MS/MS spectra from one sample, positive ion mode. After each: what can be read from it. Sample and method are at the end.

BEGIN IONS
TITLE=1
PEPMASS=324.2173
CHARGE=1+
69.0702 13 C5H9+
70.0654 12 C4H8N+
72.0811 13 C4H10N+
81.0699 26 C6H9+
83.0493 11 C5H7O+
86.0965 100 C5H12N+
91.0543 25 C7H7+
93.0699 25 C7H9+
95.0857 25 C7H11+
105.0700 30 C8H9+
107.0491 26 C7H7O+
107.0854 18 C8H11+
108.0807 20 C7H10N+
109.0650 12 C7H9O+
111.0803 22 C7H11O+
119.0857 25 C9H11+
120.0807 16 C8H10N+
121.1010 14 C9H13+
123.1168 16 C9H15+
131.0854 30 C10H11+ loss of C8H19NO4
132.1019 78 C6H14NO2+ loss of C12H16O2
133.1010 83 C10H13+ loss of C8H17NO4
147.1168 50 C11H15+ loss of C7H15NO4
149.0961 19 C10H13O+ loss of C8H17NO3
151.0753 17 C9H11O2+ loss of C9H19NO2
151.1118 32 C10H15O+ loss of C8H15NO3
168.1017 20 C9H14NO2+ loss of C9H16O2
175.1117 31 C12H15O+ loss of C6H15NO3
180.1017 13 C10H14NO2+ loss of C8H16O2
193.1228 30 C12H17O2+ loss of C6H13NO2
260.2009 13 C17H26NO+ loss of CH2O2 + H2O
278.2119 14 C17H28NO2+ loss of CH2O2
289.1808 24 C18H25O3+ loss of H2O + NH3
306.2061 15 C18H28NO3+ loss of H2O
307.1873 12
324.2187 20 C18H30NO4+ precursor
END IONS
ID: Ion formula probably C18H30NO4+. RT = 2.8 min

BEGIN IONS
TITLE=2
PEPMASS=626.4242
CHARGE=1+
70.0654 42 C4H8N+
72.0811 11 C4H10N+
84.0444 10 C4H6NO+
86.0965 100 C5H12N+
87.0996 4
115.0865 58 C5H11N2O+
120.0805 7 C8H10N+
141.1021 7 C7H13N2O+
157.1335 15 C8H17N2O+
171.1128 13 C8H15N2O2+
183.1492 7 C10H19N2O+
185.1285 28 C9H17N2O2+
187.1446 9 C9H19N2O2+
197.1268 6
198.1234 16 C9H16N3O2+
199.1804 36 C11H23N2O+
215.1399 13 C10H19N2O3+
216.1341 30 C9H18N3O3+
227.1756 43 C12H23N2O2+
228.1761 4
253.1910 4 C14H25N2O2+
268.1658 4
286.1762 7
298.2125 29 C15H28N3O3+
299.2144 4
310.2115 4
311.2069 8
329.2177 8 C15H29N4O4+
381.2485 4
383.3022 4 C20H39N4O3+
399.2596 4
400.2564 7 C18H34N5O5+
513.3370 10 C24H45N6O6+ loss of C6H11NO
608.4105 7 C30H54N7O6+ loss of H2O
609.4094 4
626.4253 35 C30H56N7O7+ precursor
END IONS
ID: C30H56N7O7+; most likely C30H55N7O7 as [M+H]+. No structure assigned. RT = 3.3 min

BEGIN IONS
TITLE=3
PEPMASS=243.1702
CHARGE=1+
55.0547 3
59.0609 10 C2H7N2+ loss of C10H16O3
67.0546 8 C5H7+ loss of C7H16N2O3
69.0702 28 C5H9+ loss of C7H14N2O3
70.0655 10 C4H8N+ loss of C8H15NO3
70.0738 1
76.0396 2
79.0544 5 C6H7+ loss of C6H16N2O3
81.0699 7 C6H9+ loss of C6H14N2O3
83.0493 3
86.0965 3
93.0699 5 C7H9+ loss of C5H14N2O3
95.0855 19 C7H11+ loss of C5H12N2O3
107.0854 2
109.1012 5 C8H13+ loss of C4H10N2O3
111.1169 22 C8H15+ loss of C4H8N2O3
116.0710 1
119.0857 2
121.1008 8 C9H13+ loss of C3H10N2O3
124.0756 2
132.9692 2
133.1010 2
139.1118 10 C9H15O+ loss of C3H8N2O2
180.1383 8 C11H18NO+ loss of CH5NO2
182.1541 5 C11H20NO+ loss of CH3NO2
196.1328 2
197.0123 2
197.1648 17 C11H21N2O+ loss of CH2O2
198.0919 3
199.1123 2
200.1629 2
216.0478 1
225.1602 5 C12H21N2O2+ loss of H2O
226.1439 100 C12H20NO3+ loss of NH3
227.1471 12
243.1705 22 C12H23N2O3+ precursor
END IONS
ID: C12H23N2O3+; most likely C12H22N2O3 as [M+H]+. No structure assigned. RT = 3.0 min

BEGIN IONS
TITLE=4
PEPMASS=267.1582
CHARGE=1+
59.0496 14 C3H7O+
69.0702 5 C5H9+ loss of C10H14O4
79.0544 9 C6H7+ loss of C9H16O4
81.0701 11 C6H9+ loss of C9H14O4
83.0493 9 C5H7O+ loss of C10H16O3
93.0699 14 C7H9+ loss of C8H14O4
95.0855 11 C7H11+ loss of C8H12O4
105.0330 7 C7H5O+ loss of C8H18O3
105.0699 14 C8H9+ loss of C7H14O4
107.0491 13 C7H7O+ loss of C8H16O3
107.0854 24 C8H11+ loss of C7H12O4
119.0859 8 C9H11+ loss of C6H12O4
121.1011 24 C9H13+ loss of C6H10O4
123.0803 13 C8H11O+ loss of C7H12O3
125.0961 13 C8H13O+ loss of C7H10O3
133.1015 10 C10H13+ loss of C5H10O4
145.1009 15 C11H13+ loss of C4H10O4
147.0807 15 C10H11O+ loss of C5H12O3
153.0907 9 C9H13O2+ loss of C6H10O2
159.1168 10 C12H15+ loss of C3H8O4
161.1324 19 C12H17+ loss of C3H6O4
162.0369 8
185.0355 18
185.1326 30 C14H17+ loss of CH6O4
193.0852 11 C11H13O3+ loss of C4H10O
194.0414 28
203.1431 73 C14H19O+ loss of CH2O2 + H2O
204.1456 15
209.0790 9
220.0428 27
221.1534 13 C14H21O2+ loss of CH2O2
231.1386 24 C15H19O2+ loss of 2 H2O
249.1120 35
249.1479 78 C15H21O3+ loss of H2O
250.1504 16
267.1583 100 C15H23O4+ precursor
END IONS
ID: C15H23O4+; most likely C15H22O4 as [M+H]+. No structure assigned. RT = 2.9 min

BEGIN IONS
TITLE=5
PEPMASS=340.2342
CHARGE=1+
57.0340 4
59.0496 91 C3H7O+
60.0530 3
69.0703 2
70.0654 2
81.0700 3
85.0649 4
86.0964 2
93.0700 3
95.0492 1
95.0857 2
103.0754 13 C5H11O2+
109.0649 2
109.1012 2
111.0804 4 C7H11O+
115.0753 1
117.0910 11 C6H13O2+
118.0943 1
121.1014 3
123.1169 3
131.0703 100 C6H11O3+
132.0736 7
135.1172 1
136.0756 2
164.0707 14 C9H10NO2+ loss of C6H24O5
165.0738 2
175.1332 3
177.0550 5
182.0811 11 C9H12NO3+ loss of C6H22O4
189.1125 4
323.2088 5 C15H31O7+ loss of NH3
END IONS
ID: C15H34NO7+; most likely C15H30O7 as [M+NH4]+. No structure assigned. Class: Organooxygen compounds. RT = 2.9 min.
Chance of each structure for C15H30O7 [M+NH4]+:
- CC(O)COC(C)COC(C)COC(C)COC(C)C(=O)O (in silico), p=0.17
- other, p=0.83

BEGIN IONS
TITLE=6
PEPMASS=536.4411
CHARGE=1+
58.0656 1 C3H8N+
70.0655 2 C4H8N+
72.0811 31 C4H10N+
73.0845 1
75.0919 1
84.0810 3 C5H10N+
86.0965 3 C5H12N+
112.0757 8 C6H10NO+
112.1120 3 C7H14N+
114.0914 3 C6H12NO+
120.0806 1 C8H10N+
147.0766 1
311.2359 1
319.2403 2 C19H31N2O2+
337.2521 1
394.3103 12 C24H42O4+•
395.3143 4
411.3359 3
412.3209 9
413.3241 3
429.3469 3
430.3309 7
431.3338 2
447.3579 2 C27H47N2O3+ loss of C4H11NO
448.3419 6 C27H46NO4+ loss of C4H12N2
449.3464 2
465.3691 5 C27H49N2O4+ loss of C4H9N
466.3707 2
483.3951 2 C31H51N2O2+ loss of 2 H2O + NH3
484.3967 1
501.4081 5 C31H53N2O3+ loss of H2O + NH3
502.4069 2
518.4280 2 C31H56N3O3+ loss of H2O
519.4155 19 C31H55N2O4+ loss of NH3
520.4180 7
536.4418 100 C31H58N3O4+ precursor
END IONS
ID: C31H58N3O4+; most likely C31H57N3O4 as [M+H]+. No structure assigned. Class: Steroids and steroid derivatives. RT = 3.1 min

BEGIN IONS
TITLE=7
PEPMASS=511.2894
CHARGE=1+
70.0655 24 C4H8N+
72.0810 16 C4H10N+
84.0443 3 C4H6NO+
84.0808 4 C5H10N+
86.0966 60 C5H12N+
89.0597 8
95.0857 2
110.0712 5 C5H8N3+
116.0705 12 C5H10NO2+
118.0861 3 C5H12NO2+
120.0809 13 C8H10N+
129.1016 3 C6H13N2O+
130.0500 3 C5H8NO3+
130.0651 9 C9H8N+
133.0861 4
136.0617 2
136.0757 2
137.0598 3 C8H9O2+
138.0527 4 C5H9NNaO2+
140.0680 8 C5H11NNaO2+
142.0627 12 C8H9NNa+
146.0595 3 C9H8NO+
154.0841 3 C6H13NNaO2+
159.0908 2 C10H11N2+
187.0856 2 C11H11N2O+
188.0682 3 C9H11NNaO2+
213.1233 12 C10H17N2O3+
229.1543 3 C11H21N2O3+
290.7887 2
301.1514 19
302.1550 3
368.2311 12
414.2379 21
415.2380 4
453.3985 2
511.2889 100 C26H40N4NaO5+ precursor
END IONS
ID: C26H40N4NaO5+; most likely C26H40N4O5 as [M+Na]+. No structure assigned. RT = 3.0 min

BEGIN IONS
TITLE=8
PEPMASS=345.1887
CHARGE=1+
60.0447 1
70.0653 1
81.0699 1
84.0806 1
86.0968 1
107.0850 1
109.1012 1
137.0591 1
215.1252 1
273.1666 51 C12H26NaO5+ loss of C3H4O2
274.1700 7
291.1950 1
308.2204 1
327.0986 1
345.1884 100 C15H30NaO7+ precursor
END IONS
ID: C15H30NaO7+; most likely C15H30O7 as [M+Na]+. No structure assigned. RT = 2.9 min.
Chance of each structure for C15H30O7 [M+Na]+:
- CC(O)COC(C)COC(C)COC(C)COCCC(=O)O, p=0.22
- CC(O)COC(C)COC(C)COC(C)COC(C)C(=O)O (in silico), p=0.12
- CCCCOCCOCCOCCOCCOCCC(=O)O, p=0.07
- other, p=0.59

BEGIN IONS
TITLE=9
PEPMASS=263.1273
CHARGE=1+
55.0184 20 C3H3O+
67.0546 7 C5H7+ loss of C10H12O4
79.0545 19 C6H7+ loss of C9H12O4
81.0700 16 C6H9+ loss of C9H10O4
83.0493 8 C5H7O+ loss of C10H12O3
83.0856 15 C6H11+ loss of C9H8O4
91.0545 26 C7H7+ loss of C8H12O4
93.0699 56 C7H9+ loss of C8H10O4
95.0855 13 C7H11+ loss of C8H8O4
97.0649 8 C6H9O+ loss of C9H10O3
105.0336 10 C7H5O+ loss of C8H14O3
105.0698 9 C8H9+ loss of C7H10O4
107.0492 19 C7H7O+ loss of C8H12O3
109.0651 18 C7H9O+ loss of C8H10O3
111.0805 33 C7H11O+ loss of C8H8O3
123.0441 17 C7H7O2+ loss of C8H12O2
123.0803 11 C8H11O+ loss of C7H8O3
125.0597 28 C7H9O2+ loss of C8H10O2
127.0754 44 C7H11O2+ loss of C8H8O2
133.0649 9 C9H9O+ loss of C6H10O3
135.0806 15 C9H11O+ loss of C6H8O3
137.0597 27 C8H9O2+ loss of C7H10O2
139.0753 100 C8H11O2+ loss of C7H8O2
140.0790 11
141.0909 7 C8H13O2+ loss of C7H6O2
151.0753 9 C9H11O2+ loss of C6H8O2
157.1012 9 C12H13+ loss of C3H6O4
161.0600 9 C10H9O2+ loss of C5H10O2
171.1171 8 C13H15+ loss of C2H4O4
175.1121 10 C12H15O+ loss of C3H4O3
179.0706 12 C10H11O3+ loss of C5H8O
202.0318 8
217.1225 47 C14H17O2+ loss of CH2O2
218.1257 8
245.1170 27 C15H17O3+ loss of H2O
263.1269 40 C15H19O4+ precursor
END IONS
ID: Ion formula C15H19O4+; adduct and structure open. RT = 2.9 min

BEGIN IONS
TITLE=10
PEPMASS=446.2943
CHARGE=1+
56.0500 13 C3H6N+
61.0112 3
67.0546 8 C5H7+
69.0703 3
70.0654 8 C4H8N+
71.0858 5 C5H11+
72.0813 2
81.0699 13 C6H9+
83.0858 5 C6H11+
85.1010 2
86.0964 7 C5H12N+
93.0699 6 C7H9+
95.0853 10 C7H11+
99.0804 5 C6H11O+
102.0549 30 C4H8NO2+
104.0529 57 C4H10NS+
107.0853 7 C8H11+
109.1011 7 C8H13+
113.0964 5 C7H13O+
116.0707 6 C5H10NO2+
118.0862 41 C5H12NO2+
121.1010 7 C9H13+
123.1166 3
124.0756 8 C7H10NO+
133.0317 58 C5H9O2S+
133.1005 4 C10H13+
134.0353 2
135.1166 3
136.0614 3
147.1166 7 C11H15+
150.0584 100 C5H12NO2S+
151.0614 8
159.1167 3
163.1115 2
228.0482 3
279.2301 9 C18H31O2+ loss of C5H13NO3S
END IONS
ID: C23H44NO5S+; most likely C23H43NO5S as [M+H]+. No structure assigned. Class: Carboxylic acids and derivatives. RT = 3.3 min

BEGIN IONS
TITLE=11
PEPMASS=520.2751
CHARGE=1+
69.0702 3
70.0655 10 C4H8N+
72.0810 5 C4H10N+
74.0603 5 C3H8NO+
84.0446 1
84.0808 3
86.0965 100 C5H12N+
87.0999 4
116.0706 25 C5H10NO2+
120.0808 31 C8H10N+
121.0844 1
127.0500 3
132.1018 1
136.0754 1
137.0599 1
145.0606 4
159.0923 1
187.1442 4 C9H19N2O2+
212.1389 1
215.1394 3
233.1649 3
240.1341 48 C11H18N3O3+
241.1377 5
258.1445 14 C11H20N3O4+
263.1386 17 C14H19N2O3+
264.1425 1
405.2113 1
END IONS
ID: Ion formula C25H38N5O7+; adduct and structure open. RT = 3.0 min

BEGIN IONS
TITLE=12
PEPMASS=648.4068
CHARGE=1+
59.9984 3
70.0654 25 C4H8N+
72.0811 21 C4H10N+
84.0443 4 C4H6NO+
84.0811 7 C5H10N+
86.0965 41 C5H12N+
110.0714 3 C5H8N3+
116.0703 12 C5H10NO2+
116.9812 3 C3HO5+
120.0807 14 C8H10N+
136.0761 5 C8H10NO+
137.0597 4 C8H9O2+
139.0878 3 C7H11N2O+
140.0679 6
187.1065 4
280.1171 4
604.3780 14
648.4066 100 C30H55N7NaO7+ precursor
END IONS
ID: C30H55N7NaO7+; most likely C30H55N7O7 as [M+Na]+. No structure assigned. Class: Carboxylic acids and derivatives. Another ion of the same compound would help confirm this. RT = 3.3 min

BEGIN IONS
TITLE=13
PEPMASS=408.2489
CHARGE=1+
69.0702 1
70.0654 100 C4H8N+
71.0688 3
72.0811 6 C4H10N+
81.0703 2
84.0809 3
86.0965 17 C5H12N+
95.0850 1
99.0803 2
100.0757 2
116.0704 4
120.0807 5 C8H10N+
121.1008 1
132.1018 1
137.0597 4
162.0547 8 C9H8NO2+
166.0500 2
168.1383 49 C10H18NO+
169.1433 5
190.0497 2
196.1332 55 C11H18NO2+
197.1373 6
213.1234 15 C10H17N2O3+ loss of C11H17NO2
213.1599 2
214.1263 3
214.1633 3
219.0652 1
263.0653 2
293.1852 3
323.1951 2
327.1222 1
331.1285 8
355.1187 3
361.1529 3
391.2077 2
408.2437 1
END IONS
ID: C21H34N3O5+; most likely C21H33N3O5 as [M+H]+. No structure assigned. RT = 3.0 min.
Chance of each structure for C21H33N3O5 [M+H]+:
- CC(C)CCC(=O)N1CCCC1C(=O)N1CCCC1C(=O)N1CCCC1C(=O)O (in silico), p=0.20
- other, p=0.80

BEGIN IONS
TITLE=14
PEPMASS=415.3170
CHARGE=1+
67.0545 15 C5H7+
69.0703 18 C5H9+
70.0655 57 C4H8N+
72.0811 100 C4H10N+
73.0842 7
79.0541 8 C6H7+
81.0700 25 C6H9+
86.0964 28 C5H12N+
93.0697 16 C7H9+
95.0490 6 C6H7O+
95.0855 19 C7H11+
105.0699 8 C8H9+
107.0489 21 C7H7O+
107.0851 10 C8H11+
109.1008 7 C8H13+
116.0706 24 C5H10NO2+
119.0850 7 C9H11+
121.1011 8 C9H13+
123.1168 10 C9H15+
125.0958 8 C8H13O+
131.0490 9 C9H7O+
135.1161 8 C10H15+
140.0683 7
147.1165 8 C11H15+
171.0799 7 C12H11O+
239.1750 24 C13H23N2O2+ loss of C9H20O3
240.1590 34 C13H22NO3+ loss of C9H21NO2
255.1737 19
257.1847 47 C13H25N2O3+ loss of C9H18O2
343.2756 10 C22H35N2O+ loss of H8O4
361.2857 33 C22H37N2O2+ loss of 3 H2O
379.2958 19 C22H39N2O3+ loss of 2 H2O
396.2425 7
397.2578 9
397.3055 41 C22H41N2O4+ loss of H2O
415.3173 48 C22H43N2O5+ precursor
END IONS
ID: C22H43N2O5+; most likely C22H42N2O5 as [M+H]+. No structure assigned. RT = 3.2 min

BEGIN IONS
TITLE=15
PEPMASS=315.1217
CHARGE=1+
81.0701 2
86.0966 1
95.0855 1
105.0336 3
105.0697 4
107.0491 31 C7H7O+
108.0524 4
121.0648 5 C8H9O+ loss of C10H10O4
123.0440 22 C7H7O2+ loss of C11H12O3
125.0597 1
133.0647 100 C9H9O+ loss of C9H10O4
134.0679 10
137.0597 2
145.0646 8 C10H9O+ loss of C8H10O4
146.0679 1
149.0597 69 C9H9O2+ loss of C9H10O3
150.0629 7
159.0804 1
161.0595 4 C10H9O2+ loss of C8H10O3
165.0546 9 C9H9O3+ loss of C9H10O2
166.0574 1
175.0751 2
203.0697 2
209.0956 1
233.0960 2
251.1058 3
255.0659 2
261.0904 3
264.0771 2
278.0890 2
279.1008 17 C18H15O3+ loss of 2 H2O
280.1044 3
296.0986 3
297.1111 18 C18H17O4+ loss of H2O
298.1147 4
315.1216 6 C18H19O5+ precursor
END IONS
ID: Ion formula C18H19O5+; adduct and structure open. RT = 3.0 min

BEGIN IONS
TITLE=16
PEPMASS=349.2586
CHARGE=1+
67.0546 33 C5H7+
69.0702 17 C5H9+
71.0494 23 C4H7O+
79.0544 18 C6H7+
81.0700 51 C6H9+
83.0857 14 C6H11+
85.0649 17 C5H9O+
91.0540 9 C7H7+
93.0699 41 C7H9+
95.0855 63 C7H11+
97.0648 11 C6H9O+
97.1012 13 C7H13+
99.0803 14 C6H11O+
105.0698 10 C8H9+
107.0855 35 C8H11+
109.1012 30 C8H13+
111.0805 9 C7H11O+
119.0855 13 C9H11+
121.1011 81 C9H13+
123.1169 10 C9H15+
125.0961 15 C8H13O+
131.0852 12 C10H11+
133.1012 19 C10H13+
135.1167 53 C10H15+
139.1118 23 C9H15O+
145.1009 10 C11H13+
147.1167 20 C11H15+
149.1325 24 C11H17+
159.1166 13 C12H15+ loss of C6H22O6
185.1169 9 C10H17O3+ loss of C8H20O3
259.2053 29 C18H27O+ loss of H10O5
277.2157 100 C18H29O2+ loss of H8O4
278.2191 21
295.0959 18
295.2258 41 C18H31O3+ loss of 3 H2O
313.2374 10 C18H33O4+ loss of 2 H2O
END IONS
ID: C18H37O6+; most likely C18H36O6 as [M+H]+. No structure assigned. RT = 3.0 min.
Chance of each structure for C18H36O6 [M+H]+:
- 9,10,12,13-Tetrahydroxyoctadecanoic acid, CCCCCC(O)C(O)CC(O)C(O)CCCCCCCC(=O)O, p=0.19
- O=C(O)CCCCCCCC(O)CCC(O)C(O)CCCCCO (in silico), p=0.05
- other, p=0.76

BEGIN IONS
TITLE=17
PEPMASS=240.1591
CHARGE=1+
55.0547 5 C4H7+ loss of C9H15NO3
60.0448 7 C2H6NO+ loss of C11H16O2
67.0546 14 C5H7+ loss of C8H15NO3
69.0700 6 C5H9+ loss of C8H13NO3
79.0544 19 C6H7+ loss of C7H15NO3
81.0700 28 C6H9+ loss of C7H13NO3
89.0597 6
91.0542 17 C7H7+ loss of C6H15NO3
93.0699 24 C7H9+ loss of C6H13NO3
95.0856 11 C7H11+ loss of C6H11NO3
104.0341 10 C3H6NO3+ loss of C10H16
105.0698 12 C8H9+ loss of C5H13NO3
107.0856 15 C8H11+ loss of C5H11NO3
109.1011 7 C8H13+ loss of C5H9NO3
117.0698 23 C9H9+ loss of C4H13NO3
119.0855 17 C9H11+ loss of C4H11NO3
121.1012 12 C9H13+ loss of C4H9NO3
123.1169 13 C9H15+ loss of C4H7NO3
127.0391 5 C6H7O3+ loss of C7H15N
130.0495 7 C5H8NO3+ loss of C8H14
131.0854 6 C10H11+ loss of C3H11NO3
133.1009 6 C10H13+ loss of C3H9NO3
135.1167 15 C10H15+ loss of C3H7NO3
144.0655 18 C6H10NO3+ loss of C7H12
145.1012 6 C11H13+ loss of C2H9NO3
147.1170 12 C11H15+ loss of C2H7NO3
159.1167 27 C12H15+ loss of CH7NO3
161.1325 5 C12H17+ loss of CH5NO3
163.0748 6 C10H11O2+ loss of C3H11NO
164.1434 33 C11H18N+ loss of C2H4O3
177.1271 8 C12H17O+ loss of CH5NO2
187.1118 7 C13H15O+ loss of 2 H2O + NH3
194.1537 7 C12H20NO+ loss of CH2O2
205.1219 18 C13H17O2+ loss of H2O + NH3
223.1328 5 C13H19O3+ loss of NH3
240.1594 100 C13H22NO3+ precursor
END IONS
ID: C13H22NO3+; most likely C13H21NO3 as [M+H]+. No structure assigned. RT = 3.0 min

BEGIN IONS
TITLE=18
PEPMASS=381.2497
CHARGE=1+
57.0339 2
59.0496 100 C3H7O+
60.0529 3
85.0649 2
86.0965 2
103.0754 15 C5H11O2+
115.0755 2
117.0910 8 C6H13O2+
131.0702 86 C6H11O3+
132.0736 6
175.1331 2
177.0546 1
189.1125 1
END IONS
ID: C18H37O8+; most likely C18H36O8 as [M+H]+. No structure assigned. RT = 3.3 min.
Chance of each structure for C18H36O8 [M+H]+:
- CC(O)COC(C)COC(C)COC(C)COC(C)COC(C)C(=O)O (in silico), p=0.18
- CC(O)COC(C)COC(C)COC(C)C(=O)OC(C)COC(C)CO, p=0.05
- CC(O)COC(C)COC(C)COC(C)COC(C)COCCC(=O)O, p=0.03
- other, p=0.74

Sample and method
Organism: Mus musculus
Instrument: Q Exactive
Material: feces
Strain: C57BL/6N
Method: C18 UHPLC, Q Exactive, positive mode
Data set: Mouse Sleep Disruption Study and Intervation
Keywords: Sleep Disruption
